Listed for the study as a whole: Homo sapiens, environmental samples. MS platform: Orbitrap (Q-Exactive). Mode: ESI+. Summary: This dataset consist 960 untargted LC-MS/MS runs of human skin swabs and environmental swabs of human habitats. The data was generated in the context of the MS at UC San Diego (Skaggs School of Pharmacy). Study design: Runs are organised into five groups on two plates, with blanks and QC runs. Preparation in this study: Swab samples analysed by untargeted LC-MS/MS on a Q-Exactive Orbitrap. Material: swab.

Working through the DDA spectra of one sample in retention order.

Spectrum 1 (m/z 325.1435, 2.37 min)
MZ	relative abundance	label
123.0441	114	C7H7O2+
147.0439	153	C9H7O2+
163.0388	159	C9H7O3+
165.0545	46	C9H9O3+
175.0389	999	C10H7O3+
177.0544	73	C10H9O3+
181.0494	98	C9H9O4+
189.0545	75	C11H9O3+
205.0493	154	C11H9O4+
217.0494	63	C12H9O4+
241.0856	62	C15H13O3+ loss of C5H8O
297.1480	63	C19H21O3+ loss of CO
307.1293	86
309.0756	55
ID: Best ion formula, uncertain: C20H21O4+.

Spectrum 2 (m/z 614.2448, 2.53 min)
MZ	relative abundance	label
85.0289	93	C4H5O2+
137.0595	47	C8H9O2+
145.0492	42	C6H9O4+
151.0388	68	C8H7O3+
167.0701	181	C9H11O3+
181.0493	666	C9H9O4+
182.0527	65
213.0907	327	C14H13O2+
214.0941	51
233.0804	72	C13H13O4+
255.1011	999	C16H15O3+
256.1045	195
273.1115	64	C16H17O4+
417.1533	125	C22H25O8+
ID: C28H40NO14+; most likely C28H36O14 as [M+NH4]+. No structure assigned.

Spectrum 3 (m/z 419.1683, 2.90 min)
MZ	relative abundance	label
95.0506	60
99.0444	87	C5H7O2+
105.0703	67	C8H9+
107.0495	60	C7H7O+
109.0650	78	C7H9O+
123.0442	57	C7H7O2+
123.0806	60
125.0961	57
133.0647	101	C9H9O+
137.0612	61
153.0910	66
161.0595	347	C10H9O2+
167.0701	999	C9H11O3+
168.0735	123
183.0651	59	C9H11O4+
193.0858	200	C11H13O3+
288.1450	211
401.1587	164	C22H25O7+ loss of H2O
ID: C22H27O8+; most likely C22H26O8 as [M+H]+. No structure assigned. Class: Furanoid lignans.
Chance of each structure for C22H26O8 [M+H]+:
- 3,4-bis[(4-hydroxy-3,5-dimethoxyphenyl)methyl]oxolan-2-one, COc1cc(CC2COC(=O)C2Cc2cc(OC)c(O)c(OC)c2)cc(OC)c1O (in silico) 11%
- something else 89%

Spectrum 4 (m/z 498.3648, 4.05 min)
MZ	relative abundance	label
95.0495	85	C6H7O+
95.0858	101	C7H11+
97.0652	250	C6H9O+
99.0444	171	C5H7O2+
107.0859	99	C8H11+
109.0650	101	C7H9O+
109.1016	83	C8H13+
111.0807	83	C7H11O+
115.0756	999	C6H11O2+
117.0912	513	C6H13O2+
123.0805	80
125.0961	129
127.0755	92	C7H11O2+
137.0597	113	C8H9O2+
149.0961	101
165.0930	80
175.1351	204	C12H17N+•
183.1015	84	C10H15O3+
ID: The ion is C24H52NO9+.

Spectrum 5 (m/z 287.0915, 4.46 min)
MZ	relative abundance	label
81.0704	30
93.0703	32
95.0860	37
119.0492	39	C8H7O+
147.0439	485	C9H7O2+
148.0472	55
167.0338	657	C8H7O4+
168.0371	61
185.0441	39
287.0911	999	precursor
ID: Level 3: C16H14O5 | [M+H]+ | Sakuranetin or isomer | COc1cc(O)c2c(c1)OC(c1ccc(O)cc1)CC2=O. Compound class: Phenylpropanoids and polyketides / Flavonoids.
